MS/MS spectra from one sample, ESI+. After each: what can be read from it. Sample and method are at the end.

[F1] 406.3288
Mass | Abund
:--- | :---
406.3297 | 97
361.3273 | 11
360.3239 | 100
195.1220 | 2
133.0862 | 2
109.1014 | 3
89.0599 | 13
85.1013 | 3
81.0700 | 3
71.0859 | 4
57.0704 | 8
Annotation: Ion formula C23H45NNaO3+; adduct and structure open. This ion alone may not settle the call. Confidence 0.95. RT = 8.3 min.
Peak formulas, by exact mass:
- 406.3297 C23H45NNaO3+ (precursor)
- 360.3239 C22H43NNaO+ (loss of CH2O2)
- 57.0704 C4H9+

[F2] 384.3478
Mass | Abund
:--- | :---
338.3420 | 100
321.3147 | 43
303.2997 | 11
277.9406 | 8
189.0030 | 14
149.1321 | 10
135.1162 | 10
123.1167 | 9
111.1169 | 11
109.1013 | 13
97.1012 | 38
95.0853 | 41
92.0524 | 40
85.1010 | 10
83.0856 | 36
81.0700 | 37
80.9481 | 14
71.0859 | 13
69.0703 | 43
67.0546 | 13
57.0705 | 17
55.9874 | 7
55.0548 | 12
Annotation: Ion C23H46NO3+, likely [M+H]+ of C23H45NO3; structure open. Confidence 0.93. RT = 8.4 min.
Peak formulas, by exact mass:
- 338.3420 C22H44NO+ (loss of CH2O2)
- 321.3147 C22H41O+ (loss of CH5NO2)
- 149.1321 C11H17+
- 135.1162 C10H15+
- 123.1167 C9H15+
- 111.1169 C8H15+
- 109.1013 C8H13+
- 97.1012 C7H13+
- 95.0853 C7H11+
- 85.1010 C6H13+
- 83.0856 C6H11+
- 81.0700 C6H9+
- 71.0859 C5H11+
- 69.0703 C5H9+
- 67.0546 C5H7+
- 57.0705 C4H9+
- 55.0548 C4H7+

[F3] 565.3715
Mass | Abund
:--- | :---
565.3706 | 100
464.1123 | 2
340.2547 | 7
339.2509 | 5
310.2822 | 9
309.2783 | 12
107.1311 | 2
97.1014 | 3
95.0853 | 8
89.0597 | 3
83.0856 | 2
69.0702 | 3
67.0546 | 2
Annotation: Ion C30H54NaO8+, likely [M+Na]+ of C30H54O8; structure open. This ion alone may not settle the call. Confidence 0.91. RT = 8.4 min.
Peak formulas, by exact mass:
- 565.3706 C30H54NaO8+ (precursor)
- 339.2509 C18H36NaO4+
- 309.2783 C20H37O2+
- 97.1014 C7H13+
- 95.0853 C7H11+
- 83.0856 C6H11+
- 69.0702 C5H9+
- 67.0546 C5H7+

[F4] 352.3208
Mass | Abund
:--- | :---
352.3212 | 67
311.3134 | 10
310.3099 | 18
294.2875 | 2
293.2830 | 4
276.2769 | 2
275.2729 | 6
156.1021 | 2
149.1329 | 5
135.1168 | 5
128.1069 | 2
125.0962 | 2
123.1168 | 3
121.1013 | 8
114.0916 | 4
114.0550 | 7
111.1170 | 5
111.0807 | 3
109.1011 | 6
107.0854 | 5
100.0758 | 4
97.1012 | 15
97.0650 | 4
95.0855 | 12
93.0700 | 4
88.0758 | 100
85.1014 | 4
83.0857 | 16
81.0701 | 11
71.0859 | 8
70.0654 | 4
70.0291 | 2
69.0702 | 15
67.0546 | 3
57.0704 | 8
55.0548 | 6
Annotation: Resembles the [M+H]+ spectrum of FA 18:1 amide of homoserine lactone (m/z 366.3003); the precursor differs by +H2 -O. (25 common, 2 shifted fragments) So [M+H]+ of C22H41NO2. The formula is firmer than the structure. RT = 8.5 min.
Peak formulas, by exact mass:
- 352.3212 C22H42NO2+ (precursor)
- 149.1329 C11H17+
- 135.1168 C10H15+
- 125.0962 C8H13O+
- 123.1168 C9H15+
- 121.1013 C9H13+
- 111.1170 C8H15+
- 111.0807 C7H11O+
- 109.1011 C8H13+
- 107.0854 C8H11+
- 97.1012 C7H13+
- 97.0650 C6H9O+
- 95.0855 C7H11+
- 93.0700 C7H9+
- 88.0758 C4H10NO+
- 85.1014 C6H13+
- 83.0857 C6H11+
- 81.0701 C6H9+
- 71.0859 C5H11+
- 70.0654 C4H8N+
- 69.0702 C5H9+
- 67.0546 C5H7+
- 57.0704 C4H9+
- 55.0548 C4H7+

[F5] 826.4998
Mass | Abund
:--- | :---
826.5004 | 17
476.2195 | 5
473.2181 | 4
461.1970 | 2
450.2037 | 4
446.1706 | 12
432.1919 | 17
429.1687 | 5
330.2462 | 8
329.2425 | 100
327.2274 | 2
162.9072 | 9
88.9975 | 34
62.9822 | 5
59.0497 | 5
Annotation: Not annotated. RT = 8.5 min

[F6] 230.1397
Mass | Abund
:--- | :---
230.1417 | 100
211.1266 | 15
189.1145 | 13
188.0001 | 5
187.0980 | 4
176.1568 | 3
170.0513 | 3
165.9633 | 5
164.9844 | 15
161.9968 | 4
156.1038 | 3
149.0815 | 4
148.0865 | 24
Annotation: Unassigned. RT = 8.6 min

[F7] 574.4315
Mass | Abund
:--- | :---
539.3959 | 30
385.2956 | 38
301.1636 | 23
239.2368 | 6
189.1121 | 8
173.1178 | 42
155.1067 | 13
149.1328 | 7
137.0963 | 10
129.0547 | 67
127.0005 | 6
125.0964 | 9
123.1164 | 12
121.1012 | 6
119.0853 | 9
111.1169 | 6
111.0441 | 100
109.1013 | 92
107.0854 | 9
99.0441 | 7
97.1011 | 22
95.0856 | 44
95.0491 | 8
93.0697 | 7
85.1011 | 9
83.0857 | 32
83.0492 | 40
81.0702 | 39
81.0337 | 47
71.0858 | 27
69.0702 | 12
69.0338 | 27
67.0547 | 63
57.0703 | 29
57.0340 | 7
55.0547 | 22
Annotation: Ion C31H60NO8+, likely [M+NH4]+ of C31H56O8; structure open. Confidence 0.98. RT = 8.6 min.
Peak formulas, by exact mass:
- 539.3959 C31H55O7+ (loss of H2O + NH3)
- 385.2956 C22H41O5+
- 301.1636 C15H25O6+
- 239.2368 C16H31O+
- 189.1121 C9H17O4+
- 173.1178 C9H17O3+
- 155.1067 C9H15O2+
- 149.1328 C11H17+
- 137.0963 C9H13O+
- 129.0547 C6H9O3+
- 125.0964 C8H13O+
- 123.1164 C9H15+
- 121.1012 C9H13+
- 119.0853 C9H11+
- 111.1169 C8H15+
- 111.0441 C6H7O2+
- 109.1013 C8H13+
- 107.0854 C8H11+
- 99.0441 C5H7O2+
- 97.1011 C7H13+
- 95.0856 C7H11+
- 95.0491 C6H7O+
- 93.0697 C7H9+
- 85.1011 C6H13+
- 83.0857 C6H11+
- 83.0492 C5H7O+
- 81.0702 C6H9+
- 81.0337 C5H5O+
- 71.0858 C5H11+
- 69.0702 C5H9+
- 69.0338 C4H5O+
- 67.0547 C5H7+
- 57.0703 C4H9+
- 57.0340 C3H5O+
- 55.0547 C4H7+

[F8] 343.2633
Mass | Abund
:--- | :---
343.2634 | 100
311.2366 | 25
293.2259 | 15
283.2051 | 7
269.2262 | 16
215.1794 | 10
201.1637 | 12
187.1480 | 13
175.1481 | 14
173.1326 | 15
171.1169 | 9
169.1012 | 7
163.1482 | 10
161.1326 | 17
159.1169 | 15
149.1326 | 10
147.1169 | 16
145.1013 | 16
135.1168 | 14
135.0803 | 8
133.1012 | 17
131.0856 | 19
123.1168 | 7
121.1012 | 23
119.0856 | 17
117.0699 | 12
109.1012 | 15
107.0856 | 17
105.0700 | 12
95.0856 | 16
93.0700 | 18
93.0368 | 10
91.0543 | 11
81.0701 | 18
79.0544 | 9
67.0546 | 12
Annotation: Ion formula C23H35O2+; adduct and structure open. Class: Fatty Acyls. Confidence 1.00. RT = 8.6 min.
Peak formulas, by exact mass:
- 343.2634 C23H35O2+ (precursor)
- 311.2366 C22H31O+ (loss of CH4O)
- 293.2259 C22H29+ (loss of CH6O2)
- 283.2051 C20H27O+ (loss of C3H8O)
- 269.2262 C20H29+ (loss of C3H6O2)
- 215.1794 C16H23+
- 201.1637 C15H21+
- 187.1480 C14H19+
- 175.1481 C13H19+
- 173.1326 C13H17+
- 171.1169 C13H15+
- 169.1012 C13H13+
- 163.1482 C12H19+
- 161.1326 C12H17+
- 159.1169 C12H15+
- 149.1326 C11H17+
- 147.1169 C11H15+
- 145.1013 C11H13+
- 135.1168 C10H15+
- 135.0803 C9H11O+
- 133.1012 C10H13+
- 131.0856 C10H11+
- 123.1168 C9H15+
- 121.1012 C9H13+
- 119.0856 C9H11+
- 117.0699 C9H9+
- 109.1012 C8H13+
- 107.0856 C8H11+
- 105.0700 C8H9+
- 95.0856 C7H11+
- 93.0700 C7H9+
- 91.0543 C7H7+
- 81.0701 C6H9+
- 79.0544 C6H7+
- 67.0546 C5H7+

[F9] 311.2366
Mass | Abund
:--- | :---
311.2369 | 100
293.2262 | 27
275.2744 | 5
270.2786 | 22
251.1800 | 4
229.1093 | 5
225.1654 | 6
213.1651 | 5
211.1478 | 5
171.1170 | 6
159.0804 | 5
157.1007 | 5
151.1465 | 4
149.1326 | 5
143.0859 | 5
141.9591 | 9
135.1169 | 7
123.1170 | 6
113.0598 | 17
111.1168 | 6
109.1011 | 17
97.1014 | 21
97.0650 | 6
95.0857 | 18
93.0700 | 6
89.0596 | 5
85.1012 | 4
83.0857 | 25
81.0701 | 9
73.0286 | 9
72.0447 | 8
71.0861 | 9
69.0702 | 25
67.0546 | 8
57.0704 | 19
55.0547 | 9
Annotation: Ion formula C22H31O+; adduct and structure open. Confidence 0.97. Co-elutes with F8, which gives this ion as a fragment: possibly formed in the source. RT = 8.7 min.
Peak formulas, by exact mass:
- 311.2369 C22H31O+ (precursor)
- 293.2262 C22H29+ (loss of H2O)
- 251.1800 C19H23+ (loss of C3H8O)
- 211.1478 C16H19+
- 171.1170 C13H15+
- 159.0804 C11H11O+
- 157.1007 C12H13+
- 149.1326 C11H17+
- 143.0859 C11H11+
- 135.1169 C10H15+
- 123.1170 C9H15+
- 111.1168 C8H15+
- 109.1011 C8H13+
- 97.1014 C7H13+
- 97.0650 C6H9O+
- 95.0857 C7H11+
- 93.0700 C7H9+
- 85.1012 C6H13+
- 83.0857 C6H11+
- 81.0701 C6H9+
- 71.0861 C5H11+
- 69.0702 C5H9+
- 67.0546 C5H7+
- 57.0704 C4H9+
- 55.0547 C4H7+

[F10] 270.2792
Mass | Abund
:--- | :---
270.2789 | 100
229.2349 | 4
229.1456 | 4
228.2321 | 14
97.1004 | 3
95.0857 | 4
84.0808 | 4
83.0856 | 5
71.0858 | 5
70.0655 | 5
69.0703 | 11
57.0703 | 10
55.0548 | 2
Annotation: Ion C17H36NO+, likely [M+H]+ of C17H35NO; structure open. Confidence 0.84. RT = 8.7 min.
Peak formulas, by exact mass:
- 270.2789 C17H36NO+ (precursor)
- 228.2321 C14H30NO+ (loss of C3H6)
- 97.1004 C7H13+
- 95.0857 C7H11+
- 84.0808 C5H10N+
- 83.0856 C6H11+
- 71.0858 C5H11+
- 70.0655 C4H8N+
- 69.0703 C5H9+
- 57.0703 C4H9+
- 55.0548 C4H7+

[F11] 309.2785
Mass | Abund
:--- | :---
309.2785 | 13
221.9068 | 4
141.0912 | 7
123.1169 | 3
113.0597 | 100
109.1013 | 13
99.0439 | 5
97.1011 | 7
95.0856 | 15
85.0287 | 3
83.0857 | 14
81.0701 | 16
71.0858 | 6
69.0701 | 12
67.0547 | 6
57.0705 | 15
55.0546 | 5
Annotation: Ion formula C20H37O2+; adduct and structure open. Confidence 0.99. RT = 8.8 min.
Peak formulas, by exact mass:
- 309.2785 C20H37O2+ (precursor)
- 141.0912 C8H13O2+
- 113.0597 C6H9O2+
- 109.1013 C8H13+
- 99.0439 C5H7O2+
- 97.1011 C7H13+
- 95.0856 C7H11+
- 83.0857 C6H11+
- 81.0701 C6H9+
- 71.0858 C5H11+
- 69.0701 C5H9+
- 67.0547 C5H7+
- 57.0705 C4H9+
- 55.0546 C4H7+

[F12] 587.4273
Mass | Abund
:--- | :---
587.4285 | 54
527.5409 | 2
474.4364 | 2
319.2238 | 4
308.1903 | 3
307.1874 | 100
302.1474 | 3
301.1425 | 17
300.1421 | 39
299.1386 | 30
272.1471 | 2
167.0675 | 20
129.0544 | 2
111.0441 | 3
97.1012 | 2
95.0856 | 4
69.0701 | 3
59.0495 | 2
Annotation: No confident match or formula. RT = 8.8 min

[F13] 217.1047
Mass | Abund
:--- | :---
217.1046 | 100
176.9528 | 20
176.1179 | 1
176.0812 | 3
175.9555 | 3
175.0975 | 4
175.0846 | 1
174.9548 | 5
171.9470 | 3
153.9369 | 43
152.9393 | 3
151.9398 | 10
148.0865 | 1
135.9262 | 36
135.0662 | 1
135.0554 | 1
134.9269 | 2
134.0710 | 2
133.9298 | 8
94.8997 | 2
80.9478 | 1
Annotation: No confident match or formula. RT = 8.9 min

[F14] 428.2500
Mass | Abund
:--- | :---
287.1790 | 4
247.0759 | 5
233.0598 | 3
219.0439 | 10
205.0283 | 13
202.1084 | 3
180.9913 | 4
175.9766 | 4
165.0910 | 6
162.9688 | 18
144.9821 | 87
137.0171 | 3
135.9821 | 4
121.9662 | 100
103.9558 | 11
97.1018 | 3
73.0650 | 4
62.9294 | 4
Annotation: No annotation. RT = 8.9 min

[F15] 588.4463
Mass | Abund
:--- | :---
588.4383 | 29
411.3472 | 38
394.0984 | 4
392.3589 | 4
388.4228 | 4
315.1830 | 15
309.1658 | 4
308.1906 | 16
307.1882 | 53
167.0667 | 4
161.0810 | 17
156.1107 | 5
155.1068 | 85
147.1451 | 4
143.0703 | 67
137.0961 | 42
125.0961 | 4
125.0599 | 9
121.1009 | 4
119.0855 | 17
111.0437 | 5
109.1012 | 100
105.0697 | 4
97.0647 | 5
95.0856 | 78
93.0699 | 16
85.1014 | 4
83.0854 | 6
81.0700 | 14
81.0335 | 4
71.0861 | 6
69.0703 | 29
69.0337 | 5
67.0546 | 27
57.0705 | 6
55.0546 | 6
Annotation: Ion C32H62NO8+, likely [M+NH4]+ of C32H58O8; structure open. Confidence 0.98. RT = 8.9 min.
Peak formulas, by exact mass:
- 411.3472 C25H47O4+
- 315.1830 C19H25NO3+•
- 161.0810 C7H13O4+
- 155.1068 C9H15O2+
- 143.0703 C7H11O3+
- 137.0961 C9H13O+
- 125.0961 C8H13O+
- 125.0599 C7H9O2+
- 121.1009 C9H13+
- 119.0855 C9H11+
- 111.0437 C6H7O2+
- 109.1012 C8H13+
- 105.0697 C8H9+
- 97.0647 C6H9O+
- 95.0856 C7H11+
- 93.0699 C7H9+
- 85.1014 C6H13+
- 83.0854 C6H11+
- 81.0700 C6H9+
- 81.0335 C5H5O+
- 71.0861 C5H11+
- 69.0703 C5H9+
- 69.0337 C4H5O+
- 67.0546 C5H7+
- 57.0705 C4H9+
- 55.0546 C4H7+

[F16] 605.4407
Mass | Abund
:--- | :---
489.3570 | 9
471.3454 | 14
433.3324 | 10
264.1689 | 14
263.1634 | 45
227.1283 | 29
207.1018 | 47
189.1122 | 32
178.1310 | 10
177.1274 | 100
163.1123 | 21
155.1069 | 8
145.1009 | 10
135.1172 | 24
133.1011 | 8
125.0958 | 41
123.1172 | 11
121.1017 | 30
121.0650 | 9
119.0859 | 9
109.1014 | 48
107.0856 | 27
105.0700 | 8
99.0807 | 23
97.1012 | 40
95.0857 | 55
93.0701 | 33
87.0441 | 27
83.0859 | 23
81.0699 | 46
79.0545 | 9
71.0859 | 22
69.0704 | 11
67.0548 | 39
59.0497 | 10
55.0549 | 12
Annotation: Best formula C36H60O7 as [M+H]+; not identified further. RT = 8.9 min.
Peak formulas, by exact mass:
- 489.3570 C30H49O5+
- 471.3454 C30H47O4+
- 433.3324 C27H45O4+
- 263.1634 C16H23O3+
- 227.1283 C12H19O4+
- 207.1018 C12H15O3+
- 189.1122 C9H17O4+
- 177.1274 C12H17O+
- 163.1123 C11H15O+
- 155.1069 C9H15O2+
- 145.1009 C11H13+
- 135.1172 C10H15+
- 133.1011 C10H13+
- 125.0958 C8H13O+
- 123.1172 C9H15+
- 121.1017 C9H13+
- 121.0650 C8H9O+
- 119.0859 C9H11+
- 109.1014 C8H13+
- 107.0856 C8H11+
- 105.0700 C8H9+
- 99.0807 C6H11O+
- 97.1012 C7H13+
- 95.0857 C7H11+
- 93.0701 C7H9+
- 87.0441 C4H7O2+
- 83.0859 C6H11+
- 81.0699 C6H9+
- 79.0545 C6H7+
- 71.0859 C5H11+
- 69.0704 C5H9+
- 67.0548 C5H7+
- 59.0497 C3H7O+
- 55.0549 C4H7+

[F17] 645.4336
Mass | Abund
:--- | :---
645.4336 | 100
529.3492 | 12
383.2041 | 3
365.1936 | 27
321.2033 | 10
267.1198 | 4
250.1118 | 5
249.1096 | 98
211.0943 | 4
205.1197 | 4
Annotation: Ion C36H62NaO8+, likely [M+Na]+ of C36H62O8; structure open. Confidence 0.96. RT = 8.9 min.
Peak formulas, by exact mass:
- 645.4336 C36H62NaO8+ (precursor)
- 529.3492 C30H50NaO6+
- 365.1936 C18H30NaO6+
- 321.2033 C17H30NaO4+
- 249.1096 C12H18NaO4+

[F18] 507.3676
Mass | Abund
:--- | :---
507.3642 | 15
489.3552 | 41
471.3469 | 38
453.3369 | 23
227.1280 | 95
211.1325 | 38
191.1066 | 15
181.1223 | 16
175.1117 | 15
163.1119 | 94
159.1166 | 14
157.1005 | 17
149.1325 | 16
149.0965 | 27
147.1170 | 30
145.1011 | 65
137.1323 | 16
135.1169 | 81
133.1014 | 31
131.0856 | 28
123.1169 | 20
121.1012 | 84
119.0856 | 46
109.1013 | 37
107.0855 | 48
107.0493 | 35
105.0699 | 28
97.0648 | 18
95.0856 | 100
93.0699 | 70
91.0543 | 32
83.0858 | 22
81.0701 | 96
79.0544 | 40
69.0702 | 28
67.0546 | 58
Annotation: Ion formula C30H51O6+; adduct and structure open. Confidence 0.99. RT = 8.9 min.
Peak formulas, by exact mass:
- 507.3642 C30H51O6+ (precursor)
- 489.3552 C30H49O5+ (loss of H2O)
- 471.3469 C30H47O4+ (loss of 2 H2O)
- 453.3369 C30H45O3+ (loss of 3 H2O)
- 227.1280 C12H19O4+
- 211.1325 C12H19O3+
- 191.1066 C12H15O2+
- 181.1223 C11H17O2+
- 175.1117 C12H15O+
- 163.1119 C11H15O+
- 159.1166 C12H15+
- 157.1005 C12H13+
- 149.1325 C11H17+
- 149.0965 C10H13O+
- 147.1170 C11H15+
- 145.1011 C11H13+
- 137.1323 C10H17+
- 135.1169 C10H15+
- 133.1014 C10H13+
- 131.0856 C10H11+
- 123.1169 C9H15+
- 121.1012 C9H13+
- 119.0856 C9H11+
- 109.1013 C8H13+
- 107.0855 C8H11+
- 107.0493 C7H7O+
- 105.0699 C8H9+
- 97.0648 C6H9O+
- 95.0856 C7H11+
- 93.0699 C7H9+
- 91.0543 C7H7+
- 83.0858 C6H11+
- 81.0701 C6H9+
- 79.0544 C6H7+
- 69.0702 C5H9+
- 67.0546 C5H7+

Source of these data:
Organism or sample type: Mus musculus
Instrument: Q Exactive
Preparation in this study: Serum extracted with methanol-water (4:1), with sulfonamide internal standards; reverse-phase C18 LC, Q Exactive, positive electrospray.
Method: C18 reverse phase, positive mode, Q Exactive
Strain: C57BL/6N
Extract: methanol-water (4:1)
Material: serum
Treatment: control (no sleep deprivation)
Health: healthy
Dataset: ONR Primary - plasma
Tags: sleep, GNPS, plasma, metabolomics
